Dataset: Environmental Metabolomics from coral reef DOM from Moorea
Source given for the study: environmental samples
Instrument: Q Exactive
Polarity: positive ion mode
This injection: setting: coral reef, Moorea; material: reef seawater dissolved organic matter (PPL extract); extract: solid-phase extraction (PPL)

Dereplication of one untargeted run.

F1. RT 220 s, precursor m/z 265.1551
strong (>30%): 265.1553 [precursor] 229.1342 [C14H17N2O+ (loss of 2 H2O)]
medium (5-30%): 247.1449 [C14H19N2O2+ (loss of H2O)] 233.1299 233.0941 215.1188 [C13H15N2O+ (loss of CH6O2)] 171.0657 113.0235 [C5H5O3+]
weak (<5%): 248.1278 [C14H18NO3+ (loss of NH3)] 247.1113 220.0967 [C12H14NO3+ (loss of C2H7N)] 214.1105 201.1408 186.1157 176.1069 [C11H14NO+ (loss of C3H7NO2)] 105.0700 [C8H9+] 103.0390 [C4H7O3+] 87.0443 [C4H7O2+]
Tentative composition C14H21N2O3+.

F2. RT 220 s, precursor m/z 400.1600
strong (>30%): 383.1353 [C18H23O9+ (loss of NH3)] 365.1620 365.1244 [C18H21O8+ (loss of H2O + NH3)] 347.1507 347.1133 [C18H19O7+ (loss of 2 H2O + NH3)] 337.1294 [C17H21O7+ (loss of CH5NO2)] 319.1187 [C17H19O6+ (loss of CH7NO3)] 301.1077 [C17H17O5+ (loss of CH9NO4)] 273.1128 [C16H17O4+]
medium (5-30%): 400.1551 329.1353 329.1053 305.1030 [C16H17O6+ (loss of C2H9NO3)] 301.1438 291.1246 287.0921 [C16H15O5+] 259.0978 [C15H15O4+] 255.1020 [C16H15O3+]
Ion formula C18H26NO9+; adduct and structure open.

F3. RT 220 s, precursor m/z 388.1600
strong (>30%): 371.1319 353.1241 [C17H21O8+ (loss of H2O + NH3)] 335.1132 [C17H19O7+ (loss of 2 H2O + NH3)] 325.1291 [C16H21O7+ (loss of CH5NO2)] 317.1024 [C17H17O6+ (loss of H9NO3)] 307.1182 [C16H19O6+ (loss of CH7NO3)] 293.1029 [C15H17O6+ (loss of C2H9NO3)] 289.1079 [C16H17O5+ (loss of CH9NO4)] 275.0917 [C15H15O5+] 261.1129 [C15H17O4+] 133.0862 [C6H13O3+] 89.0600 [C4H9O2+]
medium (5-30%): 371.2273 353.1608 335.1498 321.0961 247.0971 [C14H15O4+] 243.1011 [C15H15O3+]
Ion C17H26NO9+, likely [M+NH4]+ of C17H22O9; structure open.

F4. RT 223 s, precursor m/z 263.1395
strong (>30%): 263.1398 [precursor] 231.1134 [C13H15N2O2+ (loss of CH4O)] 203.1190 [C12H15N2O+ (loss of C2H4O2)]
medium (5-30%): 245.1302
weak (<5%): 245.0900 231.1510 231.0762 227.1211 218.1185 217.1230 216.0898 203.0819 188.0949 161.0967 157.1012 116.0707 111.0443 105.0700
Ion formula C14H19N2O3+; adduct and structure open.

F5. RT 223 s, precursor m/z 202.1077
strong (>30%): 160.0972 [C7H14NO3+ (loss of C2H2O)] 142.0865 [C7H12NO2+ (loss of C2H4O2)]
medium (5-30%): 202.1075 [precursor] 170.0815 [C8H12NO3+ (loss of CH4O)] 156.0658 [C7H10NO3+ (loss of C2H6O)] 128.0708 [C6H10NO2+ (loss of C3H6O2)] 114.0552 [C5H8NO2+ (loss of C4H8O2)] 107.0857 [C8H11+ (loss of CH5NO4)] 100.0758 [C5H10NO+] 100.0395 [C4H6NO2+] 96.0445 [C5H6NO+]
weak (<5%): 143.0705 142.0504 [C6H8NO3+ (loss of C3H8O)] 111.0443 [C6H7O2+ (loss of C3H9NO2)] 101.0599
Ion formula C9H16NO4+; adduct and structure open.

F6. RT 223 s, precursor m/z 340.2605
strong (>30%): 340.2603 [precursor] 322.2495 [C18H32N3O2+ (loss of H2O)] 209.1654 [C12H21N2O+]
medium (5-30%): 227.1759 [C12H23N2O2+] 226.1920 [C12H24N3O+] 114.0916 [C6H12NO+] 113.1075 [C6H13N2+] 96.0810 [C6H10N+]
Ion formula C18H34N3O3+; adduct and structure open. Likely class: Lactams.

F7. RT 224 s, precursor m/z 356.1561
strong (>30%): 279.1078 [C11H19O8+ (loss of C2H7NO2)] 187.0606 [C8H11O5+] 155.0343 [C7H7O4+] 127.0393 [C6H7O3+] 117.0549 [C5H9O3+]
medium (5-30%): 339.1454 338.1243 321.1346 321.0973 311.1703 247.0807 215.0552 173.0450 [C7H9O5+] 169.0501 [C8H9O4+] 103.0392 [C4H7O3+] 99.0443 [C5H7O2+] 89.0600 [C4H9O2+] 85.0287 [C4H5O2+]
Ion C13H26NO10+, likely [M+NH4]+ of C13H22O10; structure open.

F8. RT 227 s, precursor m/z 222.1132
strong (>30%): 222.1133 [precursor] 205.0502 172.0762 [C11H10NO+ (loss of CH6O2)] 144.0812 [C10H10N+ (loss of C2H6O3)] 118.0502 [C4H8NO3+] 117.0702 [C9H9+] 91.0545 [C7H7+]
medium (5-30%): 204.1393 204.1022 [C12H14NO2+ (loss of H2O)] 190.1227 190.0865 [C11H12NO2+ (loss of CH4O)] 187.0758 [C12H11O2+ (loss of H2O + NH3)] 177.1028 162.0914 [C10H12NO+ (loss of C2H4O2)] 155.0496 [C11H7O+ (loss of CH9NO2)] 145.0652 [C10H9O+ (loss of C2H7NO2)] 128.0623 [C10H8+•] 120.0812 [C8H10N+]
Ion formula C12H16NO3+; adduct and structure open.

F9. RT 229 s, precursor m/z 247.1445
strong (>30%): 247.1455 [precursor] 229.1344 [C14H17N2O+ (loss of H2O)] 143.0165
medium (5-30%): 229.0565 187.0427 176.0710 [C10H10NO2+ (loss of C4H9N)] 130.0655 [C9H8N+] 111.0441 [C6H7O2+]
weak (<5%): 229.0990 219.1166 215.1195 214.1105 201.1396 [C13H17N2+ (loss of CH2O2)] 201.1034 186.1159 159.0809 157.1020 131.0857
Ion formula C14H19N2O2+; adduct and structure open.

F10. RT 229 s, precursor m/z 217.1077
strong (>30%): 129.0549 [C6H9O3+ (loss of C4H8O2)] 111.0443 [C6H7O2+]
medium (5-30%): 217.1076 [precursor] 161.0814 [C7H13O4+ (loss of C3H4O)] 143.0707 [C7H11O3+ (loss of C3H6O2)] 123.0807 [C8H11O+ (loss of C2H6O4)] 115.0756 [C6H11O2+] 101.0599 [C5H9O2+] 97.0650 [C6H9O+] 83.0495 [C5H7O+]
weak (<5%): 171.1169 167.0705 157.0863 147.0657 139.0755 [C8H11O2+ (loss of C2H6O3)] 95.0857 93.0703
Ion formula C10H17O5+; adduct and structure open.

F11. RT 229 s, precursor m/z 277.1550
strong (>30%): 277.1552 [precursor] 245.1290 [C14H17N2O2+ (loss of CH4O)]
medium (5-30%): 249.0874
weak (<5%): 233.0929 230.1054 227.1185 217.1356 202.1102
Tentative composition C15H21N2O3+.

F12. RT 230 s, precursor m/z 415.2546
strong (>30%): 133.0862 [C6H13O3+] 89.0600 [C4H9O2+]
medium (5-30%): 177.1126 [C8H17O4+] 87.0443 [C4H7O2+]
weak (<5%): 107.0707 [C4H11O3+]
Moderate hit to Nonaethylene glycol, OCCOCCOCCOCCOCCOCCOCCOCCOCCO; C18H38O10 as [M+H]+. The formula is firmer than the structure. Class: Organooxygen compounds.

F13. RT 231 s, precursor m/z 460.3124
strong (>30%): 415.2550 [C18H39O10+ (loss of C2H7N)] 133.0863 [C6H13O3+] 89.0600 [C4H9O2+]
medium (5-30%): 447.3477 425.1502 407.1332 393.1172 379.1434 379.1011 365.1240 361.1289 347.1129 343.1185 329.1044 301.1073 283.1756 [C12H27O7+] 177.1126 [C8H17O4+] 87.0443 [C4H7O2+]
Ion C20H46NO10+, likely [M+NH4]+ of C20H42O10; structure open. Likely class: Organooxygen compounds.

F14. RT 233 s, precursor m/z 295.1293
strong (>30%): 235.1081 [C12H15N2O3+ (loss of C2H4O2)] 206.0815 [C11H12NO3+ (loss of C3H7NO2)] 164.0708 [C9H10NO2+] 121.0649 [C8H9O+]
medium (5-30%): 295.1285 [precursor] 263.1029 [C13H15N2O4+ (loss of CH4O)] 224.0921 [C11H14NO4+ (loss of C3H5NO)] 90.0551 [C3H8NO2+]
weak (<5%): 176.0709 138.0915 93.0700 86.0602
Ion C14H19N2O5+, likely [M+H]+ of C14H18N2O5; structure open. Likely class: Carboxylic acids and derivatives.
Possible structures for C14H18N2O5 [M+H]+ (probability): COC(=O)CNC(=O)CC(=O)NCCc1ccc(O)cc1 (in silico) 0.22; not listed 0.78

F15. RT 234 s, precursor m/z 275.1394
strong (>30%): 275.1395 [precursor] 258.1129 [C15H16NO3+ (loss of NH3)] 229.1341 [C14H17N2O+ (loss of CH2O2)]
medium (5-30%): 257.1290 [C15H17N2O2+ (loss of H2O)] 243.1132 [C14H15N2O2+ (loss of CH4O)] 230.1419 [C14H18N2O+•] 230.1180 [C14H16NO2+ (loss of CH3NO)] 202.0867 [C12H12NO2+ (loss of C3H7NO)] 138.0916 [C8H12NO+] 138.0553 [C7H8NO2+]
weak (<5%): 231.1499 214.1104 212.1075 202.1243 201.1392 [C13H17N2+ (loss of C2H2O3)] 190.0867 188.1075 [C12H14NO+ (loss of C3H5NO2)] 164.0708 [C9H10NO2+]
Ion formula C15H19N2O3+; adduct and structure open.

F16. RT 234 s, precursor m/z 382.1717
strong (>30%): 157.0500 [C7H9O4+] 155.0343 [C7H7O4+] 143.0706 [C7H11O3+] 127.0392 [C6H7O3+] 111.0443 [C6H7O2+] 83.0494 [C5H7O+]
medium (5-30%): 365.1213 364.1395 350.1290 347.1532 347.1118 189.0764 [C8H13O5+] 125.0598 [C7H9O2+] 123.0079 101.0599 [C5H9O2+] 99.0442 [C5H7O2+] 85.0286 [C4H5O2+] 75.0444 [C3H7O2+]
Ion C15H28NO10+, likely [M+NH4]+ of C15H24O10; structure open.

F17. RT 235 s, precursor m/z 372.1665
strong (>30%): 355.1404 [C17H23O8+ (loss of NH3)] 337.1288 [C17H21O7+ (loss of H2O + NH3)] 337.0915 319.1184 [C17H19O6+ (loss of 2 H2O + NH3)] 309.1335 [C16H21O6+ (loss of CH5NO2)] 291.1234 [C16H19O5+ (loss of CH7NO3)] 273.1123 [C16H17O4+ (loss of CH9NO4)] 130.0867
medium (5-30%): 319.1548 301.1076 [C17H17O5+ (loss of H9NO3)] 277.1082 [C15H17O5+ (loss of C2H9NO3)] 259.0975 [C15H15O4+] 245.1173 [C15H17O3+] 231.1022 [C14H15O3+] 217.0863 213.0916 [C14H13O2+] 210.1485 [C12H20NO2+] 189.0917 [C12H13O2+]
Ion formula C17H26NO8+; adduct and structure open.

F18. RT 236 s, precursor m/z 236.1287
strong (>30%): 204.1025 [C12H14NO2+ (loss of CH4O)]
medium (5-30%): 236.1291 [precursor] 176.1073 [C11H14NO+ (loss of C2H4O2)] 159.0656
weak (<5%): 218.1175 147.0682 114.0917
Ion formula C13H18NO3+; adduct and structure open.

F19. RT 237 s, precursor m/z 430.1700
strong (>30%): 413.1456 [C19H25O10+ (loss of NH3)] 395.1347 [C19H23O9+ (loss of H2O + NH3)] 377.1222 367.1408 [C18H23O8+ (loss of CH5NO2)] 359.1126 [C19H19O7+ (loss of H9NO3)] 349.1292 [C18H21O7+ (loss of CH7NO3)] 335.1137 [C17H19O7+ (loss of C2H9NO3)] 331.1180 [C18H19O6+ (loss of CH9NO4)] 317.1025 [C17H17O6+] 303.1232 [C17H19O5+] 289.1079 [C16H17O5+]
medium (5-30%): 430.1637 377.1691 [C16H27NO9+•] 363.1064 359.1509 331.1542 285.1126 [C17H17O4+] 271.0974 [C16H15O4+]
Ion formula C19H28NO10+; adduct and structure open.

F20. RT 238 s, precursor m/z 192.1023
strong (>30%): 192.1023 [precursor] 146.0603 [C9H8NO+ (loss of C2H6O)] 91.0544 [C7H7+]
medium (5-30%): 174.0917 [C11H12NO+ (loss of H2O)] 131.0858 [C10H11+ (loss of CH3NO2)] 129.0700 [C10H9+ (loss of CH5NO2)] 105.0702 [C8H9+ (loss of C3H5NO2)]
weak (<5%): 174.0557 164.1074 157.0652 [C11H9O+ (loss of H2O + NH3)] 150.0911 [C9H12NO+ (loss of C2H2O)] 146.0960 [C10H12N+ (loss of CH2O2)] 133.0651 132.0810 [C9H10N+ (loss of C2H4O2)] 131.0492 119.0495 [C8H7O+ (loss of C3H7NO)] 115.0543 100.0394
Ion formula C11H14NO2+; adduct and structure open.

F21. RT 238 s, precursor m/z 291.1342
strong (>30%): 291.1344 [precursor] 245.1294 [C14H17N2O2+ (loss of CH2O2)]
medium (5-30%): 274.1078 [C15H16NO4+ (loss of NH3)] 273.1238 [C15H17N2O3+ (loss of H2O)] 259.1449 259.1095 246.1125 [C14H16NO3+ (loss of CH3NO)] 228.1026 [C14H14NO2+ (loss of CH5NO2)] 124.0760 [C7H10NO+]
weak (<5%): 273.1587 231.1140 [C13H15N2O2+ (loss of C2H4O2)] 215.1190 [C13H15N2O+ (loss of C2H4O3)] 200.1078 [C13H14NO+ (loss of C2H5NO3)] 157.1015 [C12H13+] 143.0856 [C11H11+] 136.0758 [C8H10NO+] 121.0649 [C8H9O+] 95.0494 [C6H7O+]
Ion formula C15H19N2O4+; adduct and structure open.

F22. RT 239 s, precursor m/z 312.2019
strong (>30%): 203.0914 143.0707 [C7H11O3+] 87.0443 [C4H7O2+]
medium (5-30%): 295.1207 294.1344 294.0986 280.1188 262.1073 234.1125 175.0969 161.0813 [C7H13O4+] 138.0915 129.0549 [C6H9O3+] 117.0548 [C5H9O3+] 111.0443 [C6H7O2+] 89.0599 [C4H9O2+] 85.0287 [C4H5O2+] 83.0494 [C5H7O+]
Ion C13H30NO7+, likely [M+NH4]+ of C13H26O7; structure open.

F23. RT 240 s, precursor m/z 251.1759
strong (>30%): 251.1758 [precursor] 233.1654 [C14H21N2O+ (loss of H2O)]
medium (5-30%): 205.1704 [C13H21N2+ (loss of CH2O2)] 117.0548
weak (<5%): 234.1126 164.1310 163.1232 127.0756 95.0494
Ion C14H23N2O2+, likely [M+H]+ of C14H22N2O2; structure open.

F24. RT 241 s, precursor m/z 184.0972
strong (>30%): 184.0972 [precursor] 124.0759 [C7H10NO+ (loss of C2H4O2)]
medium (5-30%): 166.1229 166.0865 [C9H12NO2+ (loss of H2O)] 138.0915 [C8H12NO+ (loss of CH2O2)] 110.0602 [C6H8NO+ (loss of C3H6O2)]
weak (<5%): 152.0708 [C8H10NO2+ (loss of CH4O)] 122.0966 96.0808 95.0857
Ion formula C9H14NO3+; adduct and structure open.

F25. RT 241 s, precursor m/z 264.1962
strong (>30%): 264.1962 [precursor]
medium (5-30%): 232.1455 [C15H20O2+•] 149.0965 [C10H13O+] 124.1124 [C8H14N+] 121.1014 [C9H13+] 107.0857 [C8H11+] 98.0967 [C6H12N+]
weak (<5%): 246.1859 [C16H24NO+ (loss of H2O)] 246.1113 232.0966 232.0607 220.2063 [C15H26N+ (loss of CO2)] 187.0967 169.0862 167.1071 [C10H15O2+ (loss of C6H11N)] 165.1519 127.0756 [C7H11O2+] 123.1171 [C9H15+]
Ion formula C16H26NO2+; adduct and structure open.

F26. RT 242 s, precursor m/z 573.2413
strong (>30%): 269.1137 [C12H17N2O5+] 210.0765 [C10H12NO4+] 182.0815 [C9H12NO3+] 150.0553 [C8H8NO2+] 144.0658 [C6H10NO3+] 84.0446 [C4H6NO+]
medium (5-30%): 541.2139 [C23H33N4O11+ (loss of CH4O)] 513.2207 [C22H33N4O10+ (loss of C2H4O2)] 496.1944 [C22H30N3O10+ (loss of C2H7NO2)] 481.1935 [C21H29N4O9+ (loss of C3H8O3)] 370.1617 [C16H24N3O7+] 353.1353 [C16H21N2O7+] 287.1244 [C12H19N2O6+] 255.0980 [C11H15N2O5+] 227.1032 [C10H15N2O4+] 209.0927 [C10H13N2O3+] 161.0927 [C6H13N2O3+] 122.0603 [C7H8NO+]
Ion formula C24H37N4O12+; adduct and structure open. Likely class: Carboxylic acids and derivatives.

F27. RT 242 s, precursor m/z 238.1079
strong (>30%): 164.0709 [C9H10NO2+ (loss of C3H6O2)] 121.0650 [C8H9O+]
medium (5-30%): 238.1080 [precursor] 220.0973 [C12H14NO3+ (loss of H2O)] 206.0821 [C11H12NO3+ (loss of CH4O)]
weak (<5%): 220.1329 220.0619 206.1179 192.1381 192.1020 178.0856 178.0502 93.0701 [C7H9+] 91.0544
Ion C12H16NO4+, likely [M+H]+ of C12H15NO4; structure open.
Possible structures for C12H15NO4 [M+H]+ (probability): CC(C(=O)O)C(=O)NCCc1ccc(O)cc1 0.11; 4-[2-(4-hydroxyphenyl)ethylamino]-4-oxobutanoic acid, O=C(O)CCC(=O)NCCc1ccc(O)cc1 0.03; not listed 0.86

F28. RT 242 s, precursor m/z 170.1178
strong (>30%): 170.1179 [precursor] 142.1230 [C8H16NO+ (loss of CO)] 135.0807 [C9H11O+ (loss of H2O + NH3)] 125.0964 [C8H13O+ (loss of CH3NO)] 124.1124 [C8H14N+ (loss of CH2O2)] 107.0858 [C8H11+ (loss of CH5NO2)] 97.1014 [C7H13+ (loss of C2H3NO2)] 83.0858 [C6H11+ (loss of C3H5NO2)] 79.0546 [C6H7+ (loss of C3H9NO2)]
medium (5-30%): 153.0914 [C9H13O2+ (loss of NH3)] 152.1073 [C9H14NO+ (loss of H2O)] 111.0807 [C7H11O+ (loss of C2H5NO)] 109.1014 [C8H13+ (loss of CH3NO2)] 100.1123 [C6H14N+ (loss of C3H2O2)] 100.0760 [C5H10NO+ (loss of C4H6O)] 93.0701 [C7H9+ (loss of C2H7NO2)] 86.0603 [C4H8NO+ (loss of C5H8O)] 81.0702 [C6H9+ (loss of C3H7NO2)]
Ion formula C9H16NO2+; adduct and structure open.
Possible structures for C9H17NO3 [M+H-H2O]+ (probability): 9-amino-9-oxononanoic acid, NC(=O)CCCCCCCC(=O)O 0.10; not listed 0.90

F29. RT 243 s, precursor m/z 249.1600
strong (>30%): 249.1603 [precursor] 231.1499 [C14H19N2O+ (loss of H2O)]
medium (5-30%): 227.1047 203.1555 [C13H19N2+ (loss of CH2O2)]
weak (<5%): 216.1265 206.0818 205.0911 204.1390 [C13H18NO+ (loss of CH3NO)] 204.1026 [C12H14NO2+ (loss of C2H7N)] 189.0898 183.0786 176.1073 [C11H14NO+ (loss of C3H7NO)] 155.0706 149.0602 [C9H9O2+] 147.0808 133.1013 121.0651 [C8H9O+] 81.0702
Ion formula C14H21N2O2+; adduct and structure open.
